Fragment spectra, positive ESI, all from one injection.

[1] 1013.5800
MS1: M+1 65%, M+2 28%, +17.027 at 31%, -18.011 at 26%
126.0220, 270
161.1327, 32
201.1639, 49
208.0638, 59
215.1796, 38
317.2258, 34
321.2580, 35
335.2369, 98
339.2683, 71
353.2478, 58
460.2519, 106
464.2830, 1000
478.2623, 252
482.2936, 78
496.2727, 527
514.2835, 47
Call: Unknown. Eluted at 2.5 min. Energy setting: 30.

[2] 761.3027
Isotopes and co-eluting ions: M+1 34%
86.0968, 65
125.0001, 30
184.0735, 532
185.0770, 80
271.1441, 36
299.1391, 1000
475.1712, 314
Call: No confident match or formula. Eluted at 2.5 min. Energy setting: 30.

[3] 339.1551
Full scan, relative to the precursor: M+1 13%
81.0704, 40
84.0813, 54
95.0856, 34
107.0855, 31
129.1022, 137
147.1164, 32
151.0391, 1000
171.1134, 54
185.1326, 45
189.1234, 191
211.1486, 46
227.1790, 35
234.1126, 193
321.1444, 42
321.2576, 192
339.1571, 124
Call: Likely formula C16H22N2O6 ([M+H]+, ion C16H23N2O6+). Class: Carboxylic acids and derivatives. Confidence 0.92. Eluted at 2.5 min. Energy setting: 30.
Peak assignments: 81.0704 = C6H9+; 84.0813 = C5H10N+; 129.1022 = C6H13N2O+; 151.0391 = C8H7O3+; 171.1134 = C8H15N2O2+; 185.1326 = C14H17+; 189.1234 = C8H17N2O3+; 234.1126 = C13H16NO3+; 321.1444 = C16H21N2O5+ (loss of H2O); 339.1571 = C16H23N2O6+ precursor
Structure candidates for C16H22N2O6 [M+H]+, most likely first: COc1cccc(C(=O)NCCCCC(NC(C)=O)C(=O)O)c1O (in silico) 0.12; COc1cc(C(=O)NCCCCC(NC(C)=O)C(=O)O)ccc1O (in silico) 0.03; not listed 0.85

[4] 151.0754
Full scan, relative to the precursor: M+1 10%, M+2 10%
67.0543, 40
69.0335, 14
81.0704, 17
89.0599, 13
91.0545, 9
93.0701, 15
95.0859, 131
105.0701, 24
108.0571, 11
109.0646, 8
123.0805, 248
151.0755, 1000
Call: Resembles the [M+H]+ spectrum of 4-Methylcatechol (Cc1ccc(O)c(O)c1, m/z 125.0597); the precursor differs by +C2H2. Formula C9H10O2, [M+H]+. Most simply C2H2 more (two carbons and a double bond), position undetermined. The scaffold is a hypothesis. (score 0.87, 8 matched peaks). Eluted at 2.4 min. Energy setting: 30.
Peak assignments: 67.0543 = C5H7+ (loss of C4H4O2); 69.0335 = C4H5O+ (loss of C5H6O); 81.0704 = C6H9+ (loss of C3H2O2); 93.0701 = C7H9+ (loss of C2H2O2); 95.0859 = C7H11+ (loss of C2O2); 105.0701 = C8H9+ (loss of CH2O2); 109.0646 = C7H9O+ (loss of C2H2O); 123.0805 = C8H11O+ (loss of CO); 151.0755 = C9H11O2+ precursor

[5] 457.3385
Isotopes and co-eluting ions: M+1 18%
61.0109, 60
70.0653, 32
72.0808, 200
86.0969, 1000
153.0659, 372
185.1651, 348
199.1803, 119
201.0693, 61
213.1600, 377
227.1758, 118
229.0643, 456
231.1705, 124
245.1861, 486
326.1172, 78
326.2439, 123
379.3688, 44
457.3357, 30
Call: Likely formula C23H44N4O5 ([M+H]+, ion C23H45N4O5+). Confidence 0.98. Eluted at 2.5 min. Energy setting: 30.
Peak assignments: 72.0808 = C4H10N+; 86.0969 = C5H12N+; 153.0659 = C7H9N2O2+; 185.1651 = C10H21N2O+; 199.1803 = C11H23N2O+; 201.0693 = C16H9+; 213.1600 = C11H21N2O2+; 227.1758 = C12H23N2O2+; 231.1705 = C11H23N2O3+; 245.1861 = C12H25N2O3+; 326.2439 = C17H32N3O3+; 457.3357 = C23H45N4O5+ precursor

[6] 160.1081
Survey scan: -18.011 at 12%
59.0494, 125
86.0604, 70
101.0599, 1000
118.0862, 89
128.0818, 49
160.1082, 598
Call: Likely formula C6H13N3O2 ([M+H]+, ion C6H14N3O2+). Class: Carboxylic acids and derivatives. Confidence 0.96. Eluted at 2.5 min. Energy setting: 30.
Peak assignments: 59.0494 = C3H7O+; 86.0604 = C4H8NO+ (loss of C2H6N2O); 101.0599 = C5H9O2+ (loss of CH5N3); 118.0862 = C5H12NO2+ (loss of CH2N2); 128.0818 = C5H10N3O+ (loss of CH4O); 160.1082 = C6H14N3O2+ precursor
Structure candidates for C6H13N3O2 [M+H]+, most likely first: Guanidinobutyric acid methyl ester, COC(=O)CCCNC(=N)N 0.36; delta-guanidinovaleric acid, N=C(N)NCCCCC(=O)O 0.07; not listed 0.57

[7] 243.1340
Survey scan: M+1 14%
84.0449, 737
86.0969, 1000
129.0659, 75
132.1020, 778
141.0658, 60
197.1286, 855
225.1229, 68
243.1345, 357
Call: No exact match. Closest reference: Pyroglutamylvaline, CC(C)C(NC(=O)C1CCC(=O)N1)C(=O)O ([M+H]+ 229.1183), shifted by +14.0157 (+CH2). So [M+H]+ of C11H18N2O4. Likely change: one more CH2 (methylated form or homolog). The link is tentative. Eluted at 2.5 min. Energy setting: 30.
Peak assignments: 84.0449 = C4H6NO+; 86.0969 = C5H12N+; 129.0659 = C5H9N2O2+; 132.1020 = C6H14NO2+; 197.1286 = C10H17N2O2+ (loss of CH2O2); 225.1229 = C11H17N2O3+ (loss of H2O); 243.1345 = C11H19N2O4+ precursor

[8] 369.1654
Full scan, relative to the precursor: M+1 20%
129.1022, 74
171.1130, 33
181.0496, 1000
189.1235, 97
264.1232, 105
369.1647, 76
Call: Likely formula C17H24N2O7 ([M+H]+, ion C17H25N2O7+). Class: Carboxylic acids and derivatives. Confidence 0.99. Eluted at 2.5 min. Energy setting: 30.
Peak assignments: 129.1022 = C6H13N2O+; 181.0496 = C9H9O4+; 189.1235 = C8H17N2O3+; 264.1232 = C14H18NO4+; 369.1647 = C17H25N2O7+ precursor
Structure candidates for C17H24N2O7 [M+H]+, most likely first: COc1cc(C(=O)NCCCCC(NC(C)=O)C(=O)O)cc(OC)c1O (in silico) 0.21; not listed 0.79

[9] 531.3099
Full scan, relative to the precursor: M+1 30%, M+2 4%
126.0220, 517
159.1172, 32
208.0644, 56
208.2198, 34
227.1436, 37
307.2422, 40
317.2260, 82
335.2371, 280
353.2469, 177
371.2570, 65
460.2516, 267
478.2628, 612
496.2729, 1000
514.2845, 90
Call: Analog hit: a known compound | CC(CCC(=O)O)C1CCC2C3C(O)CC4CC(NCCS(=O)(=O)O)CCC4(C)C3CCC12C | [M+NH4]+ | delta +13.9793 | +O -H2. Formula C26H43NO7S, [M+NH4]+. Likely change: CH2 oxidized to a carbonyl. The scaffold is a hypothesis. Eluted at 2.5 min. Energy setting: 30.
Peak assignments: 126.0220 = C2H8NO3S+; 159.1172 = C12H15+; 227.1436 = C16H19O+; 460.2516 = C26H38NO4S+ (loss of H9NO3); 478.2628 = C26H40NO5S+ (loss of 2 H2O + NH3); 496.2729 = C26H42NO6S+ (loss of H2O + NH3); 514.2845 = C26H44NO7S+ (loss of NH3)

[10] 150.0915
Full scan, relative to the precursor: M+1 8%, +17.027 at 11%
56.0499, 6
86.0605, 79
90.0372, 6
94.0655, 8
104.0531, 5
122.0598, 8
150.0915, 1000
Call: Ion formula probably C9H12NO+. Confidence 0.88. Eluted at 2.5 min. Energy setting: 30.
Peak assignments: 56.0499 = C3H6N+ (loss of C6H6O); 86.0605 = C4H8NO+ (loss of C5H4); 94.0655 = C6H8N+ (loss of C3H4O); 122.0598 = C7H8NO+ (loss of C2H4); 150.0915 = C9H12NO+ precursor

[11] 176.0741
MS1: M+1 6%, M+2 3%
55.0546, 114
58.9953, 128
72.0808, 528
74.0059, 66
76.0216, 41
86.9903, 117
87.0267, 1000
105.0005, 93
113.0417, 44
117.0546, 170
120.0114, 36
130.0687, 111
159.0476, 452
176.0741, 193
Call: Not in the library, but it fragments like S-allyl-L-cysteine (C=CCSCC(N)C(=O)O) offset by +14.0157 = +CH2. Likely C7H13NO2S, observed as [M+H]+. The scaffold is a hypothesis. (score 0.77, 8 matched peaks). Eluted at 2.6 min. Energy setting: 30.
Peak assignments: 55.0546 = C4H7+; 58.9953 = C2H3S+; 74.0059 = C2H4NS+; 86.9903 = C3H3OS+ (loss of C4H11NO); 87.0267 = C4H7S+ (loss of C3H7NO2); 113.0417 = C6H9S+ (loss of CH5NO2); 120.0114 = C3H6NO2S+ (loss of C4H8); 130.0687 = C6H12NS+ (loss of CH2O2); 159.0476 = C7H11O2S+ (loss of NH3); 176.0741 = C7H14NO2S+ precursor

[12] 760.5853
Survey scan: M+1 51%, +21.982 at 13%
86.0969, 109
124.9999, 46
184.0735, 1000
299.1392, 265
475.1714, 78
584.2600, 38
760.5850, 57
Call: Fragments are those of a phosphatidylcholine. Mass fits PC 34:1, C42H82NO8P, as [M+H]+. Eluted at 2.5 min. Energy setting: 30.
Peak assignments: 86.0969 = C5H12N+; 124.9999 = C2H6O4P+; 184.0735 = C5H15NO4P+; 760.5850 = C42H83NO8P+ precursor

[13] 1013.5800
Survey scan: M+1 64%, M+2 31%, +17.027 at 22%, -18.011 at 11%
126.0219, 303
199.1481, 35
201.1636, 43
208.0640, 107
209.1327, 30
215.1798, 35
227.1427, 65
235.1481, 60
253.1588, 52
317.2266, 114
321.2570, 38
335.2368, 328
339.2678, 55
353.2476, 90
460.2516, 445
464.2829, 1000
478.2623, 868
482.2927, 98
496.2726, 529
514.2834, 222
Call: Unassigned. Eluted at 2.6 min. Energy setting: 30.

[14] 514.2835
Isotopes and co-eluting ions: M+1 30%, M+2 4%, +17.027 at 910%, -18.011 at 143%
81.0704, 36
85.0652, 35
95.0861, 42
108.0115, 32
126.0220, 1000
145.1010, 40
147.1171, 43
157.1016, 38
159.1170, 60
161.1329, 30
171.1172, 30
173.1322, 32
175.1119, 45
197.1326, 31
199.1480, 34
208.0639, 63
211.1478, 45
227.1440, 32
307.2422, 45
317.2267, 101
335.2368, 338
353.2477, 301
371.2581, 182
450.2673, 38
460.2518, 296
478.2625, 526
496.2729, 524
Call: The ion is C26H44NO7S+. Class: Steroids and steroid derivatives. Confidence 1.00. Eluted at 2.5 min. Energy setting: 30.
Peak assignments: 95.0861 = C7H11+; 126.0220 = C2H8NO3S+; 145.1010 = C11H13+; 147.1171 = C11H15+; 159.1170 = C12H15+; 175.1119 = C12H15O+; 208.0639 = C7H14NO4S+; 211.1478 = C16H19+; 307.2422 = C23H31+; 317.2267 = C24H29+; 335.2368 = C24H31O+; 353.2477 = C24H33O2+; 371.2581 = C24H35O3+; 460.2518 = C26H38NO4S+ (loss of 3 H2O); 478.2625 = C26H40NO5S+ (loss of 2 H2O); 496.2729 = C26H42NO6S+ (loss of H2O)

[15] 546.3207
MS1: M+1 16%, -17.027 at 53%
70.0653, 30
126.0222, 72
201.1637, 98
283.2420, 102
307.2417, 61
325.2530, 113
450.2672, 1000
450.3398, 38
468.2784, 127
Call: The ion is C26H48N3O7S+. Another ion of the same compound would help confirm this. Confidence 0.91. Eluted at 2.6 min. Energy setting: 30.
Peak assignments: 126.0222 = C2H8NO3S+; 201.1637 = C15H21+; 283.2420 = C21H31+; 325.2530 = C23H33O+; 450.2672 = C25H40NO4S+ (loss of CH8N2O3); 468.2784 = C25H42NO5S+ (loss of CH6N2O2)

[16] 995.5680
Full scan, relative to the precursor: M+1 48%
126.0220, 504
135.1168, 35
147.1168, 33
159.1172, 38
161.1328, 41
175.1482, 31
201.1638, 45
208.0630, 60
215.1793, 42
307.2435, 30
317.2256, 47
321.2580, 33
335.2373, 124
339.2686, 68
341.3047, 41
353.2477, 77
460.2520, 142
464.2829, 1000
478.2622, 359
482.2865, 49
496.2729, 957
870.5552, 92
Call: No confident match or formula. Eluted at 2.5 min. Energy setting: 30.

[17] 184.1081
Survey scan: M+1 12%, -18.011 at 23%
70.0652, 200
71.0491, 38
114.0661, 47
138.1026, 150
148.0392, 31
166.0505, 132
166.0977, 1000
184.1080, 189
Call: The ion is C8H14N3O2+. Confidence 1.00. Eluted at 2.6 min. Energy setting: 30.
Peak assignments: 70.0652 = C4H8N+; 114.0661 = C4H8N3O+ (loss of C4H6O); 138.1026 = C7H12N3+ (loss of CH2O2); 166.0977 = C8H12N3O+ (loss of H2O); 184.1080 = C8H14N3O2+ precursor

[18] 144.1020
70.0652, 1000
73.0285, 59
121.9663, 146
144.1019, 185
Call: The ion is C7H14NO2+. Confidence 0.99. Eluted at 2.6 min. Energy setting: 30.
Peak assignments: 70.0652 = C4H8N+ (loss of C3H6O2); 73.0285 = C3H5O2+ (loss of C4H9N); 144.1019 = C7H14NO2+ precursor

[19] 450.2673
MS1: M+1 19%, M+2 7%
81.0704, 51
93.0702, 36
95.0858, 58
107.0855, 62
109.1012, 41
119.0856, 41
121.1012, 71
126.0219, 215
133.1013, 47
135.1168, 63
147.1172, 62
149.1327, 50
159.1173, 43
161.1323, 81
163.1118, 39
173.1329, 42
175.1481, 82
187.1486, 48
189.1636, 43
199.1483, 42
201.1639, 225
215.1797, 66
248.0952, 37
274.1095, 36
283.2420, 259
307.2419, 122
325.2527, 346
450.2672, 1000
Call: The ion is C25H40NO4S+. Class: Steroids and steroid derivatives. Confidence 0.99. May be an in-source fragment of scan 15. Eluted at 2.6 min. Energy setting: 30.
Peak assignments: 81.0704 = C6H9+; 93.0702 = C7H9+; 95.0858 = C7H11+; 107.0855 = C8H11+; 109.1012 = C8H13+; 119.0856 = C9H11+; 121.1012 = C9H13+; 126.0219 = C2H8NO3S+; 133.1013 = C10H13+; 135.1168 = C10H15+; 147.1172 = C11H15+; 149.1327 = C11H17+; 159.1173 = C12H15+; 161.1323 = C12H17+; 163.1118 = C11H15O+; 173.1329 = C13H17+; 175.1481 = C13H19+; 187.1486 = C14H19+; 189.1636 = C14H21+; 199.1483 = C15H19+; 201.1639 = C15H21+; 215.1797 = C16H23+; 248.0952 = C10H18NO4S+; 283.2420 = C21H31+; 307.2419 = C23H31+; 325.2527 = C23H33O+; 450.2672 = C25H40NO4S+ precursor

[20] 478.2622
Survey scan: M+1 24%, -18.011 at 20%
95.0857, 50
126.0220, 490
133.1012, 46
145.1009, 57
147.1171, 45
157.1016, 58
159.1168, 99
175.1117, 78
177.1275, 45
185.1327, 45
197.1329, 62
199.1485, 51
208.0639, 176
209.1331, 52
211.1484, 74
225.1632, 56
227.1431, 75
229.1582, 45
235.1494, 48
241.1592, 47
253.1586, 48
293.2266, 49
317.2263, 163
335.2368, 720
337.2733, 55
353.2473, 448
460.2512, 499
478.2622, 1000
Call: The ion is C26H40NO5S+. Class: Steroids and steroid derivatives. Possibly formed in the source. Confidence 1.00. Co-elutes with scan 14, which gives this ion as a fragment: possibly formed in the source. Eluted at 2.5 min. Energy setting: 30.
Peak assignments: 95.0857 = C7H11+; 126.0220 = C2H8NO3S+; 133.1012 = C10H13+; 145.1009 = C11H13+; 147.1171 = C11H15+; 157.1016 = C12H13+; 159.1168 = C12H15+; 175.1117 = C12H15O+; 177.1275 = C12H17O+; 185.1327 = C14H17+; 197.1329 = C15H17+; 199.1485 = C15H19+; 208.0639 = C7H14NO4S+; 209.1331 = C16H17+; 211.1484 = C16H19+; 225.1632 = C17H21+; 227.1431 = C16H19O+; 229.1582 = C16H21O+; 241.1592 = C17H21O+; 253.1586 = C18H21O+; 293.2266 = C22H29+; 317.2263 = C24H29+; 335.2368 = C24H31O+; 337.2733 = C21H37O3+; 353.2473 = C24H33O2+; 460.2512 = C26H38NO4S+ (loss of H2O); 478.2622 = C26H40NO5S+ precursor

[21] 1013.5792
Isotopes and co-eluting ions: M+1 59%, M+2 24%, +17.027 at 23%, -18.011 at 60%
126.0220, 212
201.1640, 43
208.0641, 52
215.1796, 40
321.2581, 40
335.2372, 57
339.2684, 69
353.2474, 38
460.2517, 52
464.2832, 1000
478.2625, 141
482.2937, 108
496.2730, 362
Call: No annotation. Eluted at 2.4 min. Energy setting: 30.

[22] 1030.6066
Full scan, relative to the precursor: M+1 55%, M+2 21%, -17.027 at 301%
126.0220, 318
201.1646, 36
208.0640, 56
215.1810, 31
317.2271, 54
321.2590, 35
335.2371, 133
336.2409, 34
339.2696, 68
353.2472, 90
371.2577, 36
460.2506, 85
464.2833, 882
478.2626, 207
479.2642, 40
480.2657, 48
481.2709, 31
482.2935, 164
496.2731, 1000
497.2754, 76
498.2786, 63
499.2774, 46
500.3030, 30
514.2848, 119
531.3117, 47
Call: Unassigned. Eluted at 2.5 min. Energy setting: 30.

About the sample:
Instrument: Thermo Q Exactive HF hybrid Orbitrap
Preparation in this study: Intestinal content lysed in acetonitrile/methanol/ammonium bicarbonate, protein precipitated with methanol, MTBE liquid-liquid extraction, hydrophilic phase analysed by HILIC ( XBridge BEH Amide) on Q Exactive HF, positive mode.
This injection: run type: pooled QC; chromatography: HILIC; XBridge BEH Amide (100 x 2.1mm,2.5um); material: Feces
Project: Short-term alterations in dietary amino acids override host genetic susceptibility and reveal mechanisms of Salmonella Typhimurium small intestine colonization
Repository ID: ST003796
